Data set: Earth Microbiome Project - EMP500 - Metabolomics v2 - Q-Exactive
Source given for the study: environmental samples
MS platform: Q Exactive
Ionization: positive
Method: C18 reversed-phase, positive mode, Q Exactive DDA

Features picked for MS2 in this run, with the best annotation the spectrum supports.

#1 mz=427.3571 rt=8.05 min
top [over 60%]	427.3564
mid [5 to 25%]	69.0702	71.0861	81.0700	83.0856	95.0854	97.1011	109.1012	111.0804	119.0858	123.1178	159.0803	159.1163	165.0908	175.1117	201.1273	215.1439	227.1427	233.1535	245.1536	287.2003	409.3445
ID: Composition C29H47O2+; not identified further. (p = 1.00).
Peaks:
- 69.0702 = C5H9+
- 71.0861 = C5H11+
- 81.0700 = C6H9+
- 83.0856 = C6H11+
- 95.0854 = C7H11+
- 97.1011 = C7H13+
- 109.1012 = C8H13+
- 111.0804 = C7H11O+
- 119.0858 = C9H11+
- 123.1178 = C9H15+
- 159.0803 = C11H11O+
- 159.1163 = C12H15+
- 165.0908 = C10H13O2+
- 175.1117 = C12H15O+
- 201.1273 = C14H17O+
- 215.1439 = C15H19O+
- 227.1427 = C16H19O+
- 233.1535 = C15H21O2+
- 245.1536 = C16H21O2+
- 287.2003 = C19H27O2+
- 427.3564 = precursor

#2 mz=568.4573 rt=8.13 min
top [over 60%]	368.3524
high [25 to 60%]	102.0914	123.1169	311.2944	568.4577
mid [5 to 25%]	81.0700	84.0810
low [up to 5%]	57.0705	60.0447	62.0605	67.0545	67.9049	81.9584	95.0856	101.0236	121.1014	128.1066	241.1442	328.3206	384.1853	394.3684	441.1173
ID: Composition C33H62NO6+; not identified further. Class: Fatty Acyls. (p = 0.99).
Peaks:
- 62.0605 = C2H8NO+
- 81.0700 = C6H9+
- 84.0810 = C5H10N+
- 102.0914 = C5H12NO+
- 123.1169 = C9H15+
- 311.2944 = C20H39O2+
- 368.3524 = C23H46NO2+
- 568.4577 = precursor

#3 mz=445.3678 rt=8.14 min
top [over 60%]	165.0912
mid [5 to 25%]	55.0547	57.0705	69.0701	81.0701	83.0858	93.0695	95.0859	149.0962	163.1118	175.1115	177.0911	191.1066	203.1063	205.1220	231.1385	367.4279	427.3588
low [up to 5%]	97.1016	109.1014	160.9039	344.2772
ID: Composition C29H49O3+; not identified further. Class: Prenol lipids. (p = 1.00).
Peaks:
- 55.0547 = C4H7+
- 57.0705 = C4H9+
- 69.0701 = C5H9+
- 81.0701 = C6H9+
- 83.0858 = C6H11+
- 93.0695 = C7H9+
- 95.0859 = C7H11+
- 97.1016 = C7H13+
- 109.1014 = C8H13+
- 149.0962 = C10H13O+
- 163.1118 = C11H15O+
- 165.0912 = C10H13O2+
- 175.1115 = C12H15O+
- 177.0911 = C11H13O2+
- 191.1066 = C12H15O2+
- 203.1063 = C13H15O2+
- 205.1220 = C13H17O2+
- 231.1385 = C15H19O2+

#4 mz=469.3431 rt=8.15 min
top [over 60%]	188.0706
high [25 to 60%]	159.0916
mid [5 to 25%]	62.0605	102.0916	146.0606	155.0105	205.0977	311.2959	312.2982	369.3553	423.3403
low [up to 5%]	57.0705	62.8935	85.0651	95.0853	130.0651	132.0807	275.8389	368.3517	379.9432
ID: C29H45N2O3+; most likely C29H44N2O3 as [M+H]+. No structure assigned. Class: Carboxylic acids and derivatives. (p = 0.95).
Peaks:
- 62.0605 = C2H8NO+
- 102.0916 = C5H12NO+
- 130.0651 = C9H8N+
- 146.0606 = C9H8NO+
- 159.0916 = C10H11N2+
- 188.0706 = C11H10NO2+
- 205.0977 = C11H13N2O2+

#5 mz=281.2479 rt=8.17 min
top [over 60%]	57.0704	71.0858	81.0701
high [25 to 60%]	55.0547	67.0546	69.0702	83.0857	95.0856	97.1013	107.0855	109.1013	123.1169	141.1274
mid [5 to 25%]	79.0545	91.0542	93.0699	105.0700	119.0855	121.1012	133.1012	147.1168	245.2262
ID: Composition C18H33O2+; not identified further. Class: Fatty Acyls. (p = 1.00).
Peaks:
- 55.0547 = C4H7+
- 57.0704 = C4H9+
- 67.0546 = C5H7+
- 69.0702 = C5H9+
- 71.0858 = C5H11+
- 79.0545 = C6H7+
- 81.0701 = C6H9+
- 83.0857 = C6H11+
- 91.0542 = C7H7+
- 93.0699 = C7H9+
- 95.0856 = C7H11+
- 97.1013 = C7H13+
- 105.0700 = C8H9+
- 107.0855 = C8H11+
- 109.1013 = C8H13+
- 119.0855 = C9H11+
- 123.1169 = C9H15+
- 133.1012 = C10H13+
- 141.1274 = C9H17O+
- 147.1168 = C11H15+
- 245.2262 = C18H29+ loss of 2 H2O

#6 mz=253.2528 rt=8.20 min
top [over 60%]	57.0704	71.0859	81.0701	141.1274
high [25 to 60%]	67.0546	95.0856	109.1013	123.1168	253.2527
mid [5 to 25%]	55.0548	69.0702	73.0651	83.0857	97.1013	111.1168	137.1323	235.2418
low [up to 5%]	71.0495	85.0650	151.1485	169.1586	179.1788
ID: Composition C17H33O+; not identified further. Class: Fatty Acyls. (p = 1.00).
Peaks:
- 55.0548 = C4H7+
- 57.0704 = C4H9+
- 67.0546 = C5H7+
- 69.0702 = C5H9+
- 71.0859 = C5H11+
- 73.0651 = C4H9O+
- 81.0701 = C6H9+
- 83.0857 = C6H11+
- 95.0856 = C7H11+
- 97.1013 = C7H13+
- 109.1013 = C8H13+
- 111.1168 = C8H15+
- 123.1168 = C9H15+
- 137.1323 = C10H17+
- 141.1274 = C9H17O+
- 169.1586 = C11H21O+ loss of C6H12
- 235.2418 = C17H31+ loss of H2O
- 253.2527 = precursor

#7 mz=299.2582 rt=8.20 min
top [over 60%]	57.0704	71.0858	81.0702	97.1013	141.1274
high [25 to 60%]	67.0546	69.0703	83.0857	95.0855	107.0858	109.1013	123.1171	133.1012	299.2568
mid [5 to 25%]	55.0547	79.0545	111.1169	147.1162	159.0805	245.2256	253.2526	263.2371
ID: Composition C18H35O3+; not identified further. (p = 1.00).
Peaks:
- 55.0547 = C4H7+
- 57.0704 = C4H9+
- 67.0546 = C5H7+
- 69.0703 = C5H9+
- 71.0858 = C5H11+
- 79.0545 = C6H7+
- 81.0702 = C6H9+
- 83.0857 = C6H11+
- 95.0855 = C7H11+
- 97.1013 = C7H13+
- 107.0858 = C8H11+
- 109.1013 = C8H13+
- 111.1169 = C8H15+
- 123.1171 = C9H15+
- 133.1012 = C10H13+
- 141.1274 = C9H17O+
- 147.1162 = C11H15+
- 245.2256 = C18H29+ loss of 3 H2O
- 253.2526 = C17H33O+ loss of CH2O2
- 263.2371 = C18H31O+ loss of 2 H2O
- 299.2568 = precursor

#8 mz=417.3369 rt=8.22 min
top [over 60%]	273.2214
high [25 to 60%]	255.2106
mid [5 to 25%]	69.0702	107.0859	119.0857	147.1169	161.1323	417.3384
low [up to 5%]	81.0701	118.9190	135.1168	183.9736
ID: Putatively Tigogenin (C27H44O3, [M+H]+): CC1CCC2(OC1)OC1CC3C4CCC5CC(O)CCC5(C)C4CCC3(C)C1C2C. Class: Prenol lipids.
Peaks:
- 69.0702 = C5H9+
- 81.0701 = C6H9+
- 135.1168 = C10H15+
- 147.1169 = C11H15+
- 161.1323 = C12H17+
- 255.2106 = C19H27+
- 273.2214 = C19H29O+
- 417.3384 = precursor

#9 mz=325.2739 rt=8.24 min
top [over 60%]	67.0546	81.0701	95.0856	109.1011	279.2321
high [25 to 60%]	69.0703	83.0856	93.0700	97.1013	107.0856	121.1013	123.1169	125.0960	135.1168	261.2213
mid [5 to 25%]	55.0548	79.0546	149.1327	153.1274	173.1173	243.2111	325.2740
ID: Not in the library, but it fragments like FA 18:2;O offset by +28.0313 = +C2H4. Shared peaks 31, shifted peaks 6. Ion C20H37O3+, neutral C20H36O3. Most simply C2H4 more (chain two carbons longer, or two methyls), position undetermined. Treat the relationship as a lead only.
Peaks:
- 55.0548 = C4H7+
- 67.0546 = C5H7+
- 69.0703 = C5H9+
- 79.0546 = C6H7+
- 81.0701 = C6H9+
- 83.0856 = C6H11+
- 93.0700 = C7H9+
- 95.0856 = C7H11+
- 97.1013 = C7H13+
- 107.0856 = C8H11+
- 109.1011 = C8H13+
- 123.1169 = C9H15+
- 125.0960 = C8H13O+
- 135.1168 = C10H15+
- 149.1327 = C11H17+
- 153.1274 = C10H17O+
- 243.2111 = C18H27+ loss of C2H10O3
- 261.2213 = C18H29O+ loss of C2H8O2
- 279.2321 = C18H31O2+ loss of C2H6O
- 325.2740 = precursor

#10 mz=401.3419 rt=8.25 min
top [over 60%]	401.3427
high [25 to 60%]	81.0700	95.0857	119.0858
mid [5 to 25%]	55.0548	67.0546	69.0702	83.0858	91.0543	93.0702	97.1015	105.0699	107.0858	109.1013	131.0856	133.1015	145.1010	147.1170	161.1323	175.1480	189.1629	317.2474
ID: Composition C27H45O2+; not identified further. (p = 0.98).
Peaks:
- 55.0548 = C4H7+
- 67.0546 = C5H7+
- 69.0702 = C5H9+
- 81.0700 = C6H9+
- 83.0858 = C6H11+
- 91.0543 = C7H7+
- 93.0702 = C7H9+
- 95.0857 = C7H11+
- 97.1015 = C7H13+
- 105.0699 = C8H9+
- 107.0858 = C8H11+
- 109.1013 = C8H13+
- 119.0858 = C9H11+
- 131.0856 = C10H11+
- 133.1015 = C10H13+
- 145.1010 = C11H13+
- 147.1170 = C11H15+
- 161.1323 = C12H17+
- 175.1480 = C13H19+
- 189.1629 = C14H21+
- 317.2474 = C21H33O2+ loss of C6H12
- 401.3427 = precursor

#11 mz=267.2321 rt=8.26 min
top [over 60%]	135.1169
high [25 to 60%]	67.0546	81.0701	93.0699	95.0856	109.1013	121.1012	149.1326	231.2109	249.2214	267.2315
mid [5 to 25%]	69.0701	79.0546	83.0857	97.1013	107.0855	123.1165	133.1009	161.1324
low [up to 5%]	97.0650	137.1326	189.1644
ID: Composition C17H31O2+; not identified further. (p = 1.00).
Peaks:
- 67.0546 = C5H7+
- 69.0701 = C5H9+
- 79.0546 = C6H7+
- 81.0701 = C6H9+
- 83.0857 = C6H11+
- 93.0699 = C7H9+
- 95.0856 = C7H11+
- 97.0650 = C6H9O+
- 97.1013 = C7H13+
- 107.0855 = C8H11+
- 109.1013 = C8H13+
- 123.1165 = C9H15+
- 133.1009 = C10H13+
- 135.1169 = C10H15+
- 137.1326 = C10H17+
- 149.1326 = C11H17+
- 189.1644 = C14H21+ loss of C3H10O2
- 231.2109 = C17H27+ loss of 2 H2O
- 249.2214 = C17H29O+ loss of H2O
- 267.2315 = precursor

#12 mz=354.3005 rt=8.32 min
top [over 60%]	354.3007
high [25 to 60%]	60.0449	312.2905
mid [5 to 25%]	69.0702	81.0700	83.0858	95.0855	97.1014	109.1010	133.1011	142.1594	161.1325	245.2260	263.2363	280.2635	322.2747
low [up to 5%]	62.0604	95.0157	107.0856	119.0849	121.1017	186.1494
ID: Composition C21H40NO3+; not identified further. Class: Fatty Acyls. (p = 1.00).
Peaks:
- 60.0449 = C2H6NO+
- 62.0604 = C2H8NO+
- 69.0702 = C5H9+
- 81.0700 = C6H9+
- 83.0858 = C6H11+
- 95.0855 = C7H11+
- 97.1014 = C7H13+
- 107.0856 = C8H11+
- 109.1010 = C8H13+
- 119.0849 = C9H11+
- 133.1011 = C10H13+
- 142.1594 = C9H20N+
- 161.1325 = C12H17+
- 186.1494 = C10H20NO2+
- 245.2260 = C18H29+
- 263.2363 = C18H31O+ loss of C3H9NO2
- 280.2635 = C18H34NO+ loss of C3H6O2
- 312.2905 = C19H38NO2+ loss of C2H2O
- 322.2747 = C20H36NO2+ loss of CH4O
- 354.3007 = precursor

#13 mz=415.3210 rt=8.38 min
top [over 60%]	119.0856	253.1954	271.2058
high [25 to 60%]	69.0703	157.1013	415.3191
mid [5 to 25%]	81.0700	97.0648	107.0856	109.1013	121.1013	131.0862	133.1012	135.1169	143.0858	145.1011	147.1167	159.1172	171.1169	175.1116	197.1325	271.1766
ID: [M+H]+, C27H42O3, CC1CCC2(OC1)OC1CC3C4CC=C5CC(O)CCC5(C)C4CCC3(C)C1C2C, diosgenin [level 2]. (Lipids and lipid-like molecules > Prenol lipids).
Peaks:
- 69.0703 = C5H9+
- 97.0648 = C6H9O+
- 107.0856 = C8H11+
- 109.1013 = C8H13+
- 119.0856 = C9H11+
- 131.0862 = C10H11+
- 133.1012 = C10H13+
- 135.1169 = C10H15+
- 143.0858 = C11H11+
- 145.1011 = C11H13+
- 147.1167 = C11H15+
- 157.1013 = C12H13+
- 159.1172 = C12H15+
- 171.1169 = C13H15+
- 175.1116 = C12H15O+
- 197.1325 = C15H17+
- 253.1954 = C19H25+
- 271.2058 = C19H27O+
- 415.3191 = precursor

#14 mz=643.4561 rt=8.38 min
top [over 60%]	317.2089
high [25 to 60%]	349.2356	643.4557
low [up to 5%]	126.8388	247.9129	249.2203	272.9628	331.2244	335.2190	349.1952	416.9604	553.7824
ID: No annotation.

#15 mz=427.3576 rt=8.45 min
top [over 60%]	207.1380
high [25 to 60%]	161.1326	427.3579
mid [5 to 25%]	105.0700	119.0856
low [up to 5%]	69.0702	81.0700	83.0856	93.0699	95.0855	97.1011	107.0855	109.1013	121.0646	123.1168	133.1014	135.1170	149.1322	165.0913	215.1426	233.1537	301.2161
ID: Composition C29H47O2+; not identified further. (p = 1.00).
Peaks:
- 81.0700 = C6H9+
- 105.0700 = C8H9+
- 119.0856 = C9H11+
- 161.1326 = C12H17+
- 207.1380 = C13H19O2+
- 215.1426 = C15H19O+
- 427.3579 = precursor

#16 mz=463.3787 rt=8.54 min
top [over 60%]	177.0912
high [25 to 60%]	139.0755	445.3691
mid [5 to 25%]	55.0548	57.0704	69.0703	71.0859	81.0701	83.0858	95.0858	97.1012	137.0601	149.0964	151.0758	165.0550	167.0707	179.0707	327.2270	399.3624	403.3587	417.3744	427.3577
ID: Composition C29H51O4+; not identified further. (p = 0.99).
Peaks:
- 55.0548 = C4H7+
- 57.0704 = C4H9+
- 69.0703 = C5H9+
- 71.0859 = C5H11+
- 81.0701 = C6H9+
- 83.0858 = C6H11+
- 95.0858 = C7H11+
- 97.1012 = C7H13+
- 137.0601 = C8H9O2+
- 139.0755 = C8H11O2+
- 149.0964 = C10H13O+
- 151.0758 = C9H11O2+
- 165.0550 = C9H9O3+
- 167.0707 = C9H11O3+
- 177.0912 = C11H13O2+
- 179.0707 = C10H11O3+
- 399.3624 = C28H47O+ loss of CH2O2 + H2O
- 427.3577 = C29H47O2+ loss of 2 H2O
- 445.3691 = C29H49O3+ loss of H2O

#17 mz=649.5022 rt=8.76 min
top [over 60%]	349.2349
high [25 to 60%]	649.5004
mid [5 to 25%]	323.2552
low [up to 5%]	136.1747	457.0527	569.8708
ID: Not annotated.

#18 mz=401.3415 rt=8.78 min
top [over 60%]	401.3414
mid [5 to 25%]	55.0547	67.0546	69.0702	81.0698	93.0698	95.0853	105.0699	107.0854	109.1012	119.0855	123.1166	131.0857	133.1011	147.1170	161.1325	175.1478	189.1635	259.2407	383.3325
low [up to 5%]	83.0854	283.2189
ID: Composition C27H45O2+; not identified further. (p = 0.98).
Peaks:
- 55.0547 = C4H7+
- 67.0546 = C5H7+
- 69.0702 = C5H9+
- 81.0698 = C6H9+
- 83.0854 = C6H11+
- 93.0698 = C7H9+
- 95.0853 = C7H11+
- 105.0699 = C8H9+
- 107.0854 = C8H11+
- 109.1012 = C8H13+
- 119.0855 = C9H11+
- 123.1166 = C9H15+
- 131.0857 = C10H11+
- 133.1011 = C10H13+
- 147.1170 = C11H15+
- 161.1325 = C12H17+
- 175.1478 = C13H19+
- 189.1635 = C14H21+
- 401.3414 = precursor

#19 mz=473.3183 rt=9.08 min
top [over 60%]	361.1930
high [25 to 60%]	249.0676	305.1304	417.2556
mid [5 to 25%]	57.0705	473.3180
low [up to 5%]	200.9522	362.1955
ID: C29H46O3P+; most likely C29H45O3P as [M+H]+. No structure assigned. Class: Benzene and substituted derivatives. (p = 0.93).
Peaks:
- 57.0705 = C4H9+
- 249.0676 = C13H14O3P+
- 305.1304 = C17H22O3P+
- 361.1930 = C21H30O3P+
- 417.2556 = C25H38O3P+ loss of C4H8
- 473.3180 = precursor
Possible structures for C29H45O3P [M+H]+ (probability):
- CC(C)(C)c1ccc(OP(C)(=O)Oc2ccc(C(C)(C)C)cc2C(C)(C)C)c(C(C)(C)C)c1, p=25%
- bis(2,4-ditert-butylphenyl) methyl phosphite, COP(Oc1ccc(C(C)(C)C)cc1C(C)(C)C)Oc1ccc(C(C)(C)C)cc1C(C)(C)C, p=14%
- Cc1cc(C(C)(C)C)c(OP(O)Oc2ccc(C(C)(C)C)cc2C(C)(C)C)c(C(C)(C)C)c1, p=11%
- other, p=50%

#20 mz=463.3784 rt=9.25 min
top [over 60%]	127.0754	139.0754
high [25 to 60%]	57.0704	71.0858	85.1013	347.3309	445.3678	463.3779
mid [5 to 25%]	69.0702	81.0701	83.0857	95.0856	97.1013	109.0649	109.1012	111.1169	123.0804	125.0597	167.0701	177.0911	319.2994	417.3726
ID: Composition C29H51O4+; not identified further. (p = 0.98).
Peaks:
- 57.0704 = C4H9+
- 69.0702 = C5H9+
- 71.0858 = C5H11+
- 81.0701 = C6H9+
- 83.0857 = C6H11+
- 85.1013 = C6H13+
- 95.0856 = C7H11+
- 97.1013 = C7H13+
- 109.0649 = C7H9O+
- 109.1012 = C8H13+
- 111.1169 = C8H15+
- 123.0804 = C8H11O+
- 125.0597 = C7H9O2+
- 127.0754 = C7H11O2+
- 139.0754 = C8H11O2+
- 167.0701 = C9H11O3+
- 177.0911 = C11H13O2+
- 319.2994 = C22H39O+
- 347.3309 = C24H43O+
- 417.3726 = C28H49O2+ loss of CH2O2
- 445.3678 = C29H49O3+ loss of H2O
- 463.3779 = precursor

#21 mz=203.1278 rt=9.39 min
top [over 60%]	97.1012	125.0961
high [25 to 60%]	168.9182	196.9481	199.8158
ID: Composition C10H19O4+; not identified further. (p = 0.99).
Peaks:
- 97.1012 = C7H13+
- 125.0961 = C8H13O+ loss of C2H6O3

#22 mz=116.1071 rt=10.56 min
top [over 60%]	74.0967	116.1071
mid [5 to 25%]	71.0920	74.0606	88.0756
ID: Composition C6H14NO+; not identified further. (p = 1.00).
Peaks:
- 74.0606 = C3H8NO+ loss of C3H6
- 74.0967 = C4H12N+ loss of C2H2O
- 88.0756 = C4H10NO+ loss of C2H4
- 116.1071 = precursor

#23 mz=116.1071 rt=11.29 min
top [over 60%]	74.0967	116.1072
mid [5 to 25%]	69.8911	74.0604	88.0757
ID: Composition C6H14NO+; not identified further. Class: Carboxylic acids and derivatives. (p = 1.00).
Peaks:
- 74.0604 = C3H8NO+ loss of C3H6
- 74.0967 = C4H12N+ loss of C2H2O
- 88.0757 = C4H10NO+ loss of C2H4
- 116.1072 = precursor

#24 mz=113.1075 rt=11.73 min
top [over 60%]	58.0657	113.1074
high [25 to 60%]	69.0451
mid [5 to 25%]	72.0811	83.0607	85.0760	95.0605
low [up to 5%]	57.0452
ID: C6H13N2+; most likely C6H12N2 as [M+H]+. No structure assigned. Class: Organonitrogen compounds. (p = 0.81).
Peaks:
- 57.0452 = C2H5N2+ loss of C4H8
- 58.0657 = C3H8N+ loss of C3H5N
- 69.0451 = C3H5N2+ loss of C3H8
- 72.0811 = C4H10N+ loss of C2H3N
- 83.0607 = C4H7N2+ loss of C2H6
- 85.0760 = C4H9N2+ loss of C2H4
- 113.1074 = precursor
Possible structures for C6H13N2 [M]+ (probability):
- cyanomethyl-ethyl-dimethylazanium, CC[N+](C)(C)CC#N, p=15%
- other, p=85%

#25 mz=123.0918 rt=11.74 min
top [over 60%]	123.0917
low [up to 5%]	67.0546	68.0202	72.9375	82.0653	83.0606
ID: Composition C7H11N2+; not identified further. (p = 0.99).
Peaks:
- 67.0546 = C5H7+ loss of C2H4N2
- 82.0653 = C5H8N+ loss of C2H3N
- 83.0606 = C4H7N2+ loss of C3H4
- 123.0917 = precursor
